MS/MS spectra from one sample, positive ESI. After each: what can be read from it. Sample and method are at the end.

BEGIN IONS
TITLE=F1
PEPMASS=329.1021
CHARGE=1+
329.101 999 C18H17O6+ precursor
299.055 260 C16H11O6+ loss of C2H6
271.059 79 C15H11O5+ loss of C3H6O
314.076 77
300.056 61
121.024 34
153.023 22
272.068 21
119.055 18
270.053 18
315.084 15 C17H15O6+ loss of CH2
125.022 13 C6H5O3+
298.048 13
301.066 10
107.014 9
171.043 8
297.032 7
97.020 6
120.056 6
313.065 6
298.906 5
312.110 5
END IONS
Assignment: Ion C18H17O6+, likely [M+H]+ of C18H16O6; structure open. Likely class: Flavonoids. Retention 12.1 min.
Candidates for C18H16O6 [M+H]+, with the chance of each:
- COc1cc(OC)c2c(=O)cc(-c3ccc(O)cc3)oc2c1OC (in silico): 0.20
- 2-(4-hydroxyphenyl)-6,7,8-trimethoxychromen-4-one, COc1cc2c(=O)cc(-c3ccc(O)cc3)oc2c(OC)c1OC: 0.03
- none of these: 0.77

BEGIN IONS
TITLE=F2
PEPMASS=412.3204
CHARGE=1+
412.321 999 C27H42NO2+ precursor
394.309 76 C27H40NO+ loss of H2O
150.127 44 C10H16N+
410.337 26
114.091 22 C6H12NO+
380.294 19 C26H38NO+ loss of CH4O
395.314 15
98.093 13
366.277 11 C25H36NO+ loss of C2H6O
136.111 8 C9H14N+
324.227 7
105.067 6
396.323 6
109.091 6
108.082 6 C7H10N+
381.299 6
END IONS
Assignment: Ion formula C27H42NO2+; adduct and structure open. Retention 13.9 min.

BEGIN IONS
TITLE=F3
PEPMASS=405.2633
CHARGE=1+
369.241 999 C24H33O3+ loss of 2 H2O
405.260 941 C24H37O5+ precursor
351.229 331 C24H31O2+ loss of 3 H2O
370.245 256
333.219 200 C24H29O+ loss of H8O4
387.246 149
97.062 121
293.184 115
352.237 102
311.200 89 C21H27O2+ loss of C3H10O3
105.069 72 C8H9+
268.179 61
388.263 56
334.223 48
121.068 47
106.073 44
291.205 40
107.085 38
294.200 37
288.076 35
403.227 34
137.086 33
END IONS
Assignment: Ion formula C24H37O5+; adduct and structure open. Likely class: Steroids and steroid derivatives. Possibly formed in the source. Retention 14.3 min.

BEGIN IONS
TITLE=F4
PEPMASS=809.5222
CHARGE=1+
405.261 999 C24H37O5+
406.267 561
369.243 300
370.243 165
351.237 93 C17H35O7+
407.267 63
97.055 56
466.318 52
409.229 47
245.143 36
109.123 36
334.233 31
765.263 30
304.115 28
268.185 28
98.071 26
544.203 26
306.162 24
333.217 24
483.351 23
300.244 22
543.221 22
END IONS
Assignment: Ion formula C48H73O10+; adduct and structure open. Likely class: Steroids and steroid derivatives. Retention 14.3 min.

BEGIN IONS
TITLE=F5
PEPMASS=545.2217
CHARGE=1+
527.213 999 C32H32FN2O2S+ loss of H2O
545.224 681 C32H34FN2O3S+ precursor
509.202 645 C32H30FN2OS+ loss of 2 H2O
528.225 181
529.211 177
510.202 143 C32H32NO3S+ loss of H2FN
527.353 103
481.208 94 C31H30FN2S+ loss of CH2O2 + H2O
464.220 86
526.378 72
543.329 63
477.162 59 C27H26FN2O3S+ loss of C5H8
119.077 57
478.180 55
301.067 54
495.182 54
409.120 41
430.844 41
468.211 41 C31H31FNS+ loss of CH3NO3
107.082 40 C3H11N2O2+
133.099 40 C10H13+
267.094 40
END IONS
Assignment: Best formula C32H33FN2O3S as [M+H]+; not identified further. Retention 16.1 min.

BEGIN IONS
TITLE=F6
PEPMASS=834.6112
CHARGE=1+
355.263 999 C24H35O2+
426.321 766 C24H44NO5+
356.266 732
818.584 499
427.324 496
373.274 488 C24H37O3+
374.276 294
819.587 196
817.581 196 C48H81O10+ loss of NH3
357.268 121
428.325 98
800.571 72 C47H78NO9+ loss of CH6O
337.251 50 C24H33O+
391.283 43 C24H39O4+
375.278 42
338.256 40 C16H36NO6+
820.588 39
392.284 30
431.275 29
799.573 29
319.244 26
END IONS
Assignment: Ion formula C48H84NO10+; adduct and structure open. Likely class: Steroids and steroid derivatives. Retention 16.5 min.

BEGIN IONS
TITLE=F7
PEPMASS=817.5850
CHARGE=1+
355.264 999 C24H35O2+
373.273 897 C24H37O3+
356.266 639
374.277 540
800.573 116
375.277 106
817.579 91 C48H81O10+ precursor
357.268 87
391.281 60 C24H39O4+
392.286 50
799.571 46 C48H79O9+ loss of H2O
337.257 40 C17H37O6+
782.565 38
338.255 37
801.583 34
319.242 28
105.066 25
107.083 24
781.563 24
273.189 22
END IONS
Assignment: Ion formula C48H81O10+; adduct and structure open. Likely class: Steroids and steroid derivatives. Retention 16.5 min.

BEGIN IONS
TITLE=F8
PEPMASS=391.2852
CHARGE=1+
355.263 999 C24H35O2+ loss of 2 H2O
356.265 275
337.248 133 C24H33O+ loss of 3 H2O
105.070 133 C8H9+
373.276 100 C24H37O3+ loss of H2O
353.244 58
107.084 44 C8H11+
391.283 39 C24H39O4+ precursor
117.068 37
319.247 35
357.267 32
354.901 32
372.265 30
133.105 28
129.063 27
119.080 27
310.267 27
358.114 25
309.239 25
351.204 24
354.252 22
103.066 21
END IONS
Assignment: Ion formula C24H39O4+; adduct and structure open. Likely class: Steroids and steroid derivatives. Retention 16.6 min.

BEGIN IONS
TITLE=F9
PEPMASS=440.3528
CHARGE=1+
440.352 999 C29H46NO2+ precursor
380.331 330 C27H42N+ loss of C2H4O2
98.093 130
381.333 94
364.298 10
99.093 10
382.335 8
109.101 7
365.305 7
END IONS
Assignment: Ion C29H46NO2+, likely [M+H]+ of C29H45NO2; structure open. Retention 16.8 min.
Candidates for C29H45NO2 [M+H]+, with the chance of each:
- CC(=O)OC1CCC2(C)C(=CCC3C2CCC2(C)C3CC3C2C(C)C2CCC(C)CN23)C1: 0.10
- CC(=O)OC1CC2C3CC=C4CC=CCC4(C)C3CCC2(C)C1C(C)C1CCC(C)CN1 (in silico): 0.03
- none of these: 0.87

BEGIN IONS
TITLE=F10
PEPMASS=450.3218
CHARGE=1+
414.301 999 C26H40NO3+ loss of 2 H2O
415.304 245
339.271 176
107.083 84 C8H11+
321.257 57 C24H33+
105.068 43 C8H9+
432.312 42 C26H42NO4+ loss of H2O
416.309 41
340.269 34
END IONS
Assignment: Glycoursodeoxycholic acid, CC(CCC(=O)NCC(=O)O)C1CCC2C3C(O)CC4CC(O)CCC4(C)C3CCC12C or a close isomer (C26H43NO5, [M+H]+). Likely class: Steroids and steroid derivatives. Retention 16.8 min.

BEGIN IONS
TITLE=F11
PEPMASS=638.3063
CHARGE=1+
345.156 999
431.196 456
449.193 449
535.232 365 C24H39O13+
327.141 343 C16H23O7+
363.163 334 C16H27O9+
432.185 239 C19H30NO10+
536.230 184 C23H38NO13+
517.224 179 C24H37O12+
277.128 168 C12H21O7+
450.189 158
130.038 126
346.161 126
518.241 126
339.225 88
636.403 86
347.160 82
603.260 80 C28H43O14+ loss of H2O + NH3
413.187 77
621.283 70
433.199 67
604.268 67
END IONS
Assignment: Ion formula C28H48NO15+; adduct and structure open. Likely class: Carboxylic acids and derivatives. Retention 16.9 min.

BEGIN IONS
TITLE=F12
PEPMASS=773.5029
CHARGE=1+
387.251 999 C24H35O4+
369.243 599
388.258 251
351.227 203 C24H31O2+
370.252 180
527.219 103
121.061 101
389.251 101 C20H37O7+
333.217 97 C24H29O+
147.084 92
352.229 60
528.217 42
371.257 38
107.079 36
95.079 35
529.202 25
111.082 24
397.205 23
135.084 21
334.227 21
END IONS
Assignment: Ion formula C48H69O8+; adduct and structure open. Likely class: Steroids and steroid derivatives. Retention 17.0 min.

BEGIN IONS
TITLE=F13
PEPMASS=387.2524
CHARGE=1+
121.065 999 C8H9O+
369.242 618 C24H33O3+ loss of H2O
147.079 472 C10H11O+
105.069 412 C8H9+
333.224 409
351.228 377 C24H31O2+ loss of 2 H2O
107.082 326
91.052 234 C7H7+
119.082 228
135.083 189
95.078 182
370.238 144
352.235 143
129.072 115
133.092 96
117.070 95 C9H9+
122.078 88
94.064 84
103.052 82 C8H7+
307.214 82
106.074 77
334.219 65
END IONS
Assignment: Ion formula C24H35O4+; adduct and structure open. Retention 17.0 min.

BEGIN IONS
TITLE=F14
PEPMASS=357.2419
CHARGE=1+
267.174 999 C19H23O+ loss of C4H10O2
121.062 588 C8H9O+
105.068 328 C8H9+
268.177 223
321.224 165 C23H29O+ loss of 2 H2O
107.087 138 C8H11+
91.050 123
339.228 85 C23H31O2+ loss of H2O
117.069 76 C9H9+
119.082 74
133.101 74 C10H13+
131.085 73 C10H11+
135.086 67
157.067 56
115.053 56 C9H7+
297.220 46 C21H29O+ loss of C2H4O2
147.082 46
171.086 44
322.225 43
265.158 41
109.091 41
159.090 39
END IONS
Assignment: Ion formula C23H33O3+; adduct and structure open. Retention 17.3 min.

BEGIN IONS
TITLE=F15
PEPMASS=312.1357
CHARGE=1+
266.129 999 C16H16N3O+ loss of CH2O2
312.134 350 C17H18N3O3+ precursor
267.132 214
295.058 185
167.058 127
140.049 117 C10H6N+
185.073 26
296.065 25
END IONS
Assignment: Ion C17H18N3O3+, likely [M+H]+ of C17H17N3O3; structure open. Retention 18.4 min.
Candidates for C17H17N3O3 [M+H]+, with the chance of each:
- CC(C)C(NC(=O)c1cc2c(cn1)[nH]c1ccccc12)C(=O)O: 0.46
- none of these: 0.54

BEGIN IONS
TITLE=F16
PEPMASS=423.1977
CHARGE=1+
280.145 999 C17H18N3O+
308.137 344 C18H18N3O2+
281.147 231
309.136 123
404.256 85
381.228 30
262.134 23
280.842 20
END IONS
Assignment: Ion C23H27N4O4+, likely [M+H]+ of C23H26N4O4; structure open. Likely class: Carboxylic acids and derivatives. Retention 19.0 min.
Candidates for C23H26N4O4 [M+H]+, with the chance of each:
- CCC(C)C(NC(=O)c1cc2c(cn1)[nH]c1ccccc12)C(=O)N1CCCC1C(=O)O: 0.18
- CC(C)CC(NC(=O)c1cc2c(cn1)[nH]c1ccccc12)C(=O)N1CCCC1C(=O)O: 0.15
- none of these: 0.67

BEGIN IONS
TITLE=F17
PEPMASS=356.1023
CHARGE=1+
356.104 999 C21H14N3O3+ precursor
310.097 940 C20H12N3O+ loss of CH2O2
281.096 413
328.107 314 C20H14N3O2+ loss of CO
282.100 312 C19H12N3+ loss of C2H2O3
311.098 242
338.094 209 C21H12N3O2+ loss of H2O
255.088 134
329.109 99
267.174 87
283.110 76
323.197 63
295.204 52
280.083 50
312.093 49
121.060 48
339.096 47
268.176 47
291.082 36
120.075 32
265.156 31
105.065 30
END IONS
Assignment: Ion C21H14N3O3+, likely [M+H]+ of C21H13N3O3; structure open. Retention 19.1 min.
Candidates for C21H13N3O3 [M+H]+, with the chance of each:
- O=C(O)c1cc2c([nH]c3ccccc32)c(=O)c(-c2c[nH]c3ccccc23)n1: 0.33
- Pityriacitrin B, O=C(O)c1cc2c([nH]c3ccccc32)c(C(=O)c2c[nH]c3ccccc23)n1: 0.04
- none of these: 0.63

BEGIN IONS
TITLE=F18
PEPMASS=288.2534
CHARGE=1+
106.085 999 C4H12NO2+
288.255 210 C16H34NO3+ precursor
270.240 160 C16H32NO2+ loss of H2O
107.090 52
95.082 52
120.068 36
132.095 34
109.101 33
123.105 31
98.059 31
108.088 30
88.072 27
104.052 26
273.080 26
273.158 23
185.061 23
105.075 22
271.228 22
END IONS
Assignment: Ion C16H34NO3+, likely [M+H]+ of C16H33NO3; structure open. Likely class: Fatty Acyls. Retention 19.7 min.
Candidates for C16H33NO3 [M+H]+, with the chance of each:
- Lauryl diethanolamide, CCCCCCCCCCCC(=O)N(CCO)CCO: 0.35
- N-[2-(2-hydroxyethoxy)ethyl]dodecanamide, CCCCCCCCCCCC(=O)NCCOCCO: 0.03
- none of these: 0.62

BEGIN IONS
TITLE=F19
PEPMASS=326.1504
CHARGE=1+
280.143 999 C17H18N3O+ loss of CH2O2
326.148 383 C18H20N3O3+ precursor
281.146 202
140.051 71
167.066 60
282.149 29
185.074 28
END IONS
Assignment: Ion C18H20N3O3+, likely [M+H]+ of C18H19N3O3; structure open. Retention 19.9 min.
Candidates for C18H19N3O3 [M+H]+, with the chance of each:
- CC(C)CC(NC(=O)c1cc2c(cn1)[nH]c1ccccc12)C(=O)O: 0.09
- CCC(C)C(NC(=O)c1cc2c(cn1)[nH]c1ccccc12)C(=O)O: 0.05
- none of these: 0.86

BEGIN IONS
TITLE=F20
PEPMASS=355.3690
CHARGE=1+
355.366 999 C22H47N2O+ precursor
324.322 922 C21H42NO+ loss of CH5N
325.331 278
338.342 188 C22H44NO+ loss of NH3
353.275 38
103.051 35
123.108 35
310.294 33
324.845 33
298.254 29
176.954 25
307.207 25
127.146 24
295.036 24
97.039 23
323.334 23
305.226 22
272.166 21
111.103 21
312.265 21
105.025 20
294.136 20
END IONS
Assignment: Ion C22H47N2O+, likely [M+H]+ of C22H46N2O; structure open. Retention 21.8 min.

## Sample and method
Species: Bacteria (unidentified marine isolate)
MS platform: micrOTOF-Q II
Preparation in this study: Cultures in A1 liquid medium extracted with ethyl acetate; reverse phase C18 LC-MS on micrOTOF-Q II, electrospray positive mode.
Sample metadata: insecticidal activity class: C; material: bacterial culture extract; extract: ethyl acetate; method: C18 reverse phase, ESI positive, micrOTOF-Q II; medium: A1 liquid medium
Data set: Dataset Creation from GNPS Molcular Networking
